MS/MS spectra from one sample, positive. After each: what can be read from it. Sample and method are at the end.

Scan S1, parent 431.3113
414.3098,91
413.3004,474 C22H41N2O5+ loss of H2O
396.2925,87
395.2911,181
327.2737,165
326.2681,999 C19H36NO3+ loss of C3H7NO3
308.2578,124 C19H34NO2+ loss of C3H9NO4
298.2733,253 C18H36NO2+ loss of C4H7NO4
280.2604,283
251.2388,80
163.0723,270
145.0606,490 C5H9N2O3+
106.0495,550 C3H8NO3+
95.0856,78 C7H11+
Call: Likely formula C22H42N2O6 ([M+H]+, ion C22H43N2O6+). RT 4.3 min.
Ranked candidates for C22H42N2O6 [M+H]+: 46% N-3-hydroxy-13-methyl-hexadecanoyl glycyl-serine, CC(C)CCCCCCCCCCCC(O)CC(=O)NCC(=O)NC(CO)C(=O)O | 4% CCCCCCCCCCCCCCC(O)CC(=O)NCC(=O)NC(CO)C(=O)O (in silico) | 50% something else

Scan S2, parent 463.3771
428.3581,270
427.3560,976 C29H47O2+ loss of 2 H2O
312.2979,120
311.2958,593
284.2670,71
283.2628,448 C18H35O2+ loss of C11H16O2
231.1367,127 C15H19O2+
205.1213,75 C13H17O2+
165.0910,999 C10H13O2+
163.1093,74
137.0951,86 C9H13O+
95.0866,77
89.0589,77
83.0855,101 C6H11+
Call: Likely formula C29H50O4 ([M+H]+, ion C29H51O4+). RT 6.0 min.
Ranked candidates for C29H50O4 [M+H]+: 11% Cc1c(C)c2c(c(C)c1O)CCC(C)(CCCC(C)CCCC(C)(O)CCCC(C)(C)O)O2 | 3% Cc1c(C)c2c(c(C)c1O)CC(OO)C(C)(CCCC(C)CCCC(C)CCCC(C)C)O2 | 86% something else

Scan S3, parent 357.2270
357.2287,227 C19H33O6+ precursor
355.2603,130
321.1295,114
315.2458,99
219.1668,99
177.1637,803 C13H21+ loss of C6H12O6
149.1326,153 C11H17+
147.1134,130
135.1161,208 C10H15+
121.1015,229 C9H13+
107.0852,370 C8H11+
95.0845,999 C7H11+
93.0707,479
81.0686,380
Call: Likely formula C19H32O6 ([M+H]+, ion C19H33O6+). RT 3.9 min.

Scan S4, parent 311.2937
311.2931,999 C20H39O2+ precursor
265.2519,551 C18H33O+ loss of C2H6O
248.2467,155
247.2412,728 C18H31+ loss of C2H8O2
149.1290,278
135.1146,239
121.1001,177 C9H13+ loss of C11H26O2
111.1157,175 C8H15+
107.0848,159 C8H11+
97.1004,394 C7H13+
97.0640,136 C6H9O+
95.0848,263 C7H11+
83.0850,218 C6H11+
81.0696,194 C6H9+
Call: The ion is C20H39O2+. May be an in-source fragment. RT 6.4 min.

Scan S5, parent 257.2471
257.2467,999 C16H33O2+ precursor
220.2131,49
219.2117,55
145.1216,47 C8H17O2+ loss of C8H16
111.1135,53
111.0811,49 C7H11O+ loss of C9H22O
107.0856,65 C8H11+ loss of C8H22O2
103.0758,270 C5H11O2+ loss of C11H22
97.0651,56 C6H9O+ loss of C10H24O
95.0871,135
89.0604,176
85.1007,62 C6H13+ loss of C10H20O2
83.0852,136 C6H11+ loss of C10H22O2
83.0479,50
Call: The ion is C16H33O2+. RT 6.5 min.
Ranked candidates for C16H32O2 [M+H]+: 25% Methyl pentadecanoate, CCCCCCCCCCCCCCC(=O)OC | 4% 9,13-dimethyltetradecanoic acid, CC(C)CCCC(C)CCCCCCCC(=O)O | 3% Ethyl myristate, CCCCCCCCCCCCCC(=O)OCC | 68% something else

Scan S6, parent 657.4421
200.1724,110
199.1686,999 C12H23O2+
177.1108,48 C8H17O4+
133.0851,122 C6H13O3+
89.0597,83 C4H9O2+
Call: The ion is C32H65O13+. RT 3.8 min.

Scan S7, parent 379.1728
379.1737,979 C18H28NaO7+ precursor
361.1817,92
321.1668,420 C16H26NaO5+ loss of C2H2O2
320.1571,188 C16H25NaO5+•
319.1497,999 C16H24NaO5+ loss of C2H4O2
261.1462,161 C14H22NaO3+ loss of C4H6O4
259.1287,180 C14H20NaO3+ loss of C4H8O4
238.1525,116
237.1473,374 C14H21O3+ loss of C4H7NaO4
177.1259,301 C12H17O+
161.1328,185 C12H17+
121.1009,348 C9H13+
93.0701,182 C7H9+
79.0541,153 C6H7+
Call: Likely formula C18H28O7 ([M+Na]+, ion C18H28NaO7+). RT 3.1 min.

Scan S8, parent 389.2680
372.2596,220
371.2579,999 C24H35O3+ loss of H2O
353.2468,316 C24H33O2+ loss of 2 H2O
335.2359,86 C24H31O+ loss of 3 H2O
326.2541,138
325.2513,713 C23H33O+ loss of CH2O2 + H2O
213.1637,81 C16H21+ loss of C8H16O4
199.1464,118
161.1313,75 C12H17+
159.1158,78 C12H15+
147.1162,283 C11H15+
145.1001,192 C11H13+
133.1009,81 C10H13+
119.0847,141 C9H11+
Call: The ion is C24H37O4+. Likely class: Steroids and steroid derivatives. RT 3.7 min.

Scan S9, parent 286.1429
286.1428,999 C17H20NO3+ precursor
202.0580,58
201.0540,516 C12H9O3+ (piece *C(=O)C=CC=Cc1ccc2c(c1)OCO2)
173.0583,21 C11H9O2+ (piece *C=CC=Cc1ccc2c(c1)OCO2)
171.0429,95 C11H7O2+ loss of C6H13NO
143.0479,71 C10H7O+ loss of C7H13NO2
135.0436,160 C8H7O2+ loss of C9H13NO
115.0541,99 C9H7+ loss of C8H13NO3
Call: [M+H]+, C17H19NO3, O=C(C=CC=Cc1ccc2c(c1)OCO2)N1CCCCC1, Piperine [level 2] Isomers are not excluded. RT 3.7 min.

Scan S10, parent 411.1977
411.1974,999 C19H32NaO8+ precursor
409.2165,93
352.1788,42
351.1756,290 C17H28NaO6+ loss of C2H4O2
349.1980,41 C18H30NaO5+ loss of CH2O3
291.1590,37 C17H23O4+ loss of C2H9NaO4
277.0055,19
149.1321,185 C11H17+
147.1152,36
121.0988,44
107.0857,72 C8H11+
95.0866,17
93.0695,47 C7H9+
79.0540,19 C6H7+
Call: Likely formula C19H32O8 ([M+Na]+, ion C19H32NaO8+). RT 3.5 min.

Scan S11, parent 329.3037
311.2951,719
265.2510,999 C18H33O+ loss of C2H8O2
248.2430,233
247.2397,839
165.1637,177 C12H21+ loss of C8H20O3
163.1473,257 C12H19+ loss of C8H22O3
149.1310,262 C11H17+ loss of C9H24O3
121.1018,159 C9H13+
97.1015,272 C7H13+
95.0853,237 C7H11+
85.1024,157
83.0861,220 C6H11+
81.0691,299 C6H9+
79.0532,190 C6H7+
Call: Likely formula C20H40O3 ([M+H]+, ion C20H41O3+). RT 6.4 min.
Ranked candidates for C20H40O3 [M+H]+: 9% ethyl 12-hydroxyoctadecanoate, CCCCCCC(O)CCCCCCCCCCC(=O)OCC | 7% ethyl 10-hydroxyoctadecanoate, CCCCCCCCC(O)CCCCCCCCC(=O)OCC | 6% ethyl 9-hydroxyoctadecanoate, CCCCCCCCCC(O)CCCCCCCC(=O)OCC | 78% something else

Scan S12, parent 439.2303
439.2297,999 C21H36NaO8+ precursor
437.2513,140
380.2121,29
379.2090,175 C19H32NaO6+ loss of C2H4O2
377.2265,24
320.1910,19
319.1871,55 C17H28NaO4+ loss of C4H8O4
300.2610,25
299.2576,164 C18H35O3+ loss of C3HNaO5
268.2625,18
177.1629,60 C13H21+
135.1146,23
121.1009,18 C9H13+
95.0861,22 C7H11+
Call: Likely formula C21H36O8 ([M+Na]+, ion C21H36NaO8+). RT 3.9 min.

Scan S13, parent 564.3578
564.3580,450 C24H54NO13+ precursor
548.3369,222
547.3293,988 C24H51O13+ loss of NH3
371.2287,103
353.2165,88
265.1653,87
221.1406,307 C13H19NO2+•
191.0877,85
177.1114,649 C8H17O4+
175.0953,93 C8H15O4+
133.0859,771 C6H13O3+
107.0694,90 C4H11O3+
103.0390,185 C4H7O3+
89.0594,999 C4H9O2+
Call: The ion is C24H54NO13+. Likely class: Organooxygen compounds. RT 1.7 min.

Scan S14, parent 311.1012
311.1052,84 C17H15N2O4+ precursor
309.1248,51
280.0605,52 C16H10NO4+ loss of CH5N
255.1126,89 C15H15N2O2+ loss of C2O2
254.0770,51
252.0627,89
224.0707,78 C14H10NO2+ loss of C3H5NO2
198.0886,47
178.0665,89
177.0655,999 C9H9N2O2+ loss of C8H6O2
147.0271,58
146.0231,947
132.0418,59
120.0439,155 C7H6NO+ loss of C10H9NO3
Call: Level 3: C17H14N2O4 | [M+H]+ | Cyclopenol or isomer | CN1C(=O)c2ccccc2NC(=O)C12OC2c1cccc(O)c1. RT 2.4 min.

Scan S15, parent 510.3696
370.3550,135
369.3510,624 C27H45+ (piece *C1CCC2(C)C(=CCC3C2CCC2(C)C(C(C)CCCC(C)C)CCC32)C1)
215.1786,50 C16H23+
175.1488,65
161.1308,127
149.1316,73 C11H17+
147.1145,134
142.0254,999 C2H9NO4P+
135.1160,73 C10H15+
133.1015,70 C10H13+
121.0998,50
109.1014,54 C8H13+
95.0852,61 C7H11+
81.0703,94 C6H9+
Call: [M+H]+ of C29H52NO4P; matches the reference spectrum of CC(C)CCCC(C)C1CCC2C3CC=C4CC(OP(=O)(O)OCCN)CCC4(C)C3CCC12C. RT 6.1 min.

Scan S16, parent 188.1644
188.1646,470 C10H22NO2+ precursor
168.9576,50
163.9279,114
163.1055,64
153.9569,76
143.0193,123
142.1581,999 C9H20N+ loss of CH2O2
142.1350,70
130.9814,96
119.9450,102
118.9436,91
103.0562,114
84.0817,137
Call: Likely formula C10H21NO2 ([M+H]+, ion C10H22NO2+). RT 2.7 min.

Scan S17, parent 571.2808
287.1460,155
286.1429,999 C17H20NO3+
202.0582,54
201.0540,478 C12H9O3+
173.0596,41 C11H9O2+
171.0438,51 C11H7O2+
143.0484,59 C10H7O+
135.0430,98 C8H7O2+
115.0538,90 C9H7+
Call: The ion is C34H39N2O6+. Likely class: Benzodioxoles. RT 3.7 min.

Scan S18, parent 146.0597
146.0602,824 C9H8NO+ precursor
122.0192,94
118.0645,999 C8H8N+ loss of CO
117.9599,83
117.0575,110 C8H7N+•
100.1124,72
91.0522,142
Call: The ion is C9H8NO+. RT 2.6 min.

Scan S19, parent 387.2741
206.1339,100
205.1304,999 C10H18N2NaO+ loss of C10H18N2O
178.1188,119
Call: The ion is C20H36N4NaO2+. RT 1.4 min.

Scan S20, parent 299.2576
299.2572,999 C18H35O3+ precursor
281.2452,315
263.2369,307 C18H31O+ loss of 2 H2O
253.2515,540 C17H33O+ loss of CH2O2
245.2253,289 C18H29+ loss of 3 H2O
235.2411,119 C17H31+ loss of CH2O2 + H2O
141.1273,792 C9H17O+ loss of C9H18O2
123.1164,243 C9H15+ loss of C9H20O3
111.1170,183 C8H15+ loss of C10H20O3
107.0855,155 C8H11+ loss of C10H24O3
97.1010,369 C7H13+
95.0854,156 C7H11+
83.0856,276 C6H11+
81.0706,232 C6H9+
Call: The ion is C18H35O3+. Likely class: Fatty Acyls. RT 5.2 min.

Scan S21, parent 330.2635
330.2638,95 C18H36NO4+ precursor
313.2559,114
312.2516,679 C18H34NO3+ loss of H2O
237.2211,212 C16H29O+ loss of C2H7NO3
149.1324,103 C11H17+ loss of C7H19NO4
139.1114,82 C9H15O+ loss of C9H21NO3
135.1148,83
123.1164,154 C9H15+
121.1010,133 C9H13+
97.1013,76 C7H13+
95.0848,86 C7H11+
83.0850,75 C6H11+
81.0704,115 C6H9+
76.0390,999 C2H6NO2+
Call: C18H35NO4, [M+H]+: 3-hydroxyhexadecanoyl glycine or an isomer (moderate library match). CCCCCCCCCCCCCC(O)CC(=O)NCC(=O)O The spectrum does not place double bonds or branches. RT 4.5 min.

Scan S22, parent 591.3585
591.3586,100 C26H55O14+ precursor
353.2130,67
283.1758,57
239.1488,67
221.1368,139 C10H21O5+
178.1147,123
177.1114,552 C8H17O4+
161.1211,51
134.0903,61
133.0856,999 C6H13O3+
117.0915,68 C6H13O2+
107.0690,72
89.0597,833 C4H9O2+
87.0434,141 C4H7O2+
Call: Level 3: C26H54O14 | [M+H]+ | HO-PEG13-OH or isomer | OCCOCCOCCOCCOCCOCCOCCOCCOCCOCCOCCOCCOCCO. RT 2.1 min.

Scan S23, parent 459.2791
459.2790,122 C20H43O11+ precursor
239.1494,54
221.1362,81
177.1121,450 C8H17O4+
134.0896,89
133.0856,999 C6H13O3+
90.0636,44
89.0594,737 C4H9O2+
87.0436,60 C4H7O2+
Call: The ion is C20H43O11+. Likely class: Organooxygen compounds. May be an in-source fragment. RT 0.8 min.

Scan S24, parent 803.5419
414.2694,241
413.2654,999 C24H38NaO4+
412.2540,94
411.2502,302
Call: The ion is C48H76NaO8+. RT 3.6 min.

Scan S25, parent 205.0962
205.0934,170
189.0739,44
188.0700,999 C11H10NO2+ loss of NH3
170.0592,50 C11H8NO+ loss of H2O + NH3
159.0920,81 C10H11N2+ loss of CH2O2
147.0641,51
146.0598,458 C9H8NO+ loss of C2H5NO
144.0813,139 C10H10N+ loss of CH3NO2
143.0736,60
142.0627,41
132.0797,59 C9H10N+ loss of C2H3NO2
130.0667,46
118.0649,116 C8H8N+ loss of C3H5NO2
115.0542,97 C9H7+ loss of C2H6N2O2
Call: Tryptophan, C11H12N2O2, [M+H]+, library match (level 2). SMILES NC(Cc1c[nH]c2ccccc12)C(=O)O Ambiguous: O=C(O)CNCc1c[nH]c2ccccc12 fits too. RT 0.5 min.

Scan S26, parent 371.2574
371.2564,639 C24H35O3+ precursor
353.2468,380 C24H33O2+ loss of H2O
335.2335,105
326.2570,144
325.2516,999 C23H33O+ loss of CH2O2
307.2379,116
211.1479,92 C16H19+ loss of C8H16O3
199.1484,212 C15H19+ loss of C9H16O3
197.1310,110 C15H17+ loss of C9H18O3
161.1314,124 C12H17+
147.1163,452 C11H15+
145.1004,272 C11H13+
133.1026,91
119.0845,133 C9H11+
Call: The ion is C24H35O3+. RT 3.6 min.

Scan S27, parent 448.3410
448.3374,46 C27H46NO4+ precursor
432.3328,49
431.3332,300
430.3322,999 C27H44NO3+ loss of H2O
428.3159,86
413.3009,89
257.1896,57 C18H25O+ loss of C9H21NO3
199.1471,59 C15H19+
133.1004,60 C10H13+
129.0695,43 C10H9+
128.0695,192 C6H10NO2+
119.0838,55
100.0757,57 C5H10NO+
Call: The ion is C27H46NO4+. Likely class: Steroids and steroid derivatives. RT 3.0 min.

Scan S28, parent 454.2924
454.2877,160 C21H45NO7P+ precursor
436.2821,47 C21H43NO6P+ loss of H2O
393.2420,71
314.2778,154
313.2726,999 C19H37O3+ loss of C2H8NO4P
282.2783,97 C18H36NO+ loss of C3H9O6P
227.1999,123 C14H27O2+
216.0620,77 C5H15NO6P+
Call: Fragments are those of a lysophosphatidylethanolamine. Mass fits LPE 16:0, C21H44NO7P, as [M+H]+. The spectrum gives chain length, not branching or attachment site. RT 4.3 min.

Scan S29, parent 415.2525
415.2520,204 C18H39O10+ precursor
371.2274,53 C16H35O9+ loss of C2H4O
283.1727,47
221.1386,65 C10H21O5+ loss of C8H18O5
177.1111,406 C8H17O4+
134.0904,71
133.0851,999 C6H13O3+
89.0596,892 C4H9O2+
Call: The ion is C18H39O10+. Likely class: Organooxygen compounds. RT 0.6 min.

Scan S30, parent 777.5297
390.2724,189
389.2681,700 C24H37O4+
372.2603,236
371.2570,999 C24H35O3+
353.2472,116 C24H33O2+
335.2350,54 C24H31O+
326.2558,72
325.2516,354 C23H33O+
307.2408,50 C23H31+
213.1639,41 C16H21+
199.1479,47 C15H19+
147.1171,112 C11H15+
145.1007,60 C11H13+
Call: The ion is C48H73O8+. RT 3.6 min.

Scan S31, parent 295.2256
278.2461,309
277.2162,999 C18H29O2+ loss of H2O
277.1855,96
161.1333,175
153.0905,103 C9H13O2+ loss of C9H18O
151.1098,307
147.1143,209
133.0992,141
109.1020,143
107.0870,95
95.0856,189 C7H11+
95.0470,148
81.0699,239 C6H9+
81.0338,360 C5H5O+
Call: The ion is C18H31O3+. RT 4.7 min.

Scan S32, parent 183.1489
183.1489,413 C10H19N2O+ precursor
177.9800,59
159.9678,214
157.1403,52
156.1374,999 C9H18NO+ loss of HCN
141.9592,78
131.9759,132
113.9630,121
97.9690,154
Call: Likely formula C10H18N2O ([M+H]+, ion C10H19N2O+). RT 1.4 min.

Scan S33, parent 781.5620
447.2389,94
392.2884,240
391.2836,999 C24H39O4+
374.2783,155
373.2735,604 C24H37O3+
356.2649,120
355.2625,490 C24H35O2+
337.2513,183 C24H33O+
310.2616,130
309.2561,514 C23H33+
215.1768,65
199.1486,83
149.1324,70 C11H17+
145.1011,180 C11H13+
Call: The ion is C48H77O8+. Likely class: Steroids and steroid derivatives. RT 3.6 min.

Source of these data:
Source: Homo sapiens
Mass spectrometer: maXis
Extract: 90% ethanol-water
Material: feces (swab extract)
Dataset: AMG Veg 500 09222016
Repository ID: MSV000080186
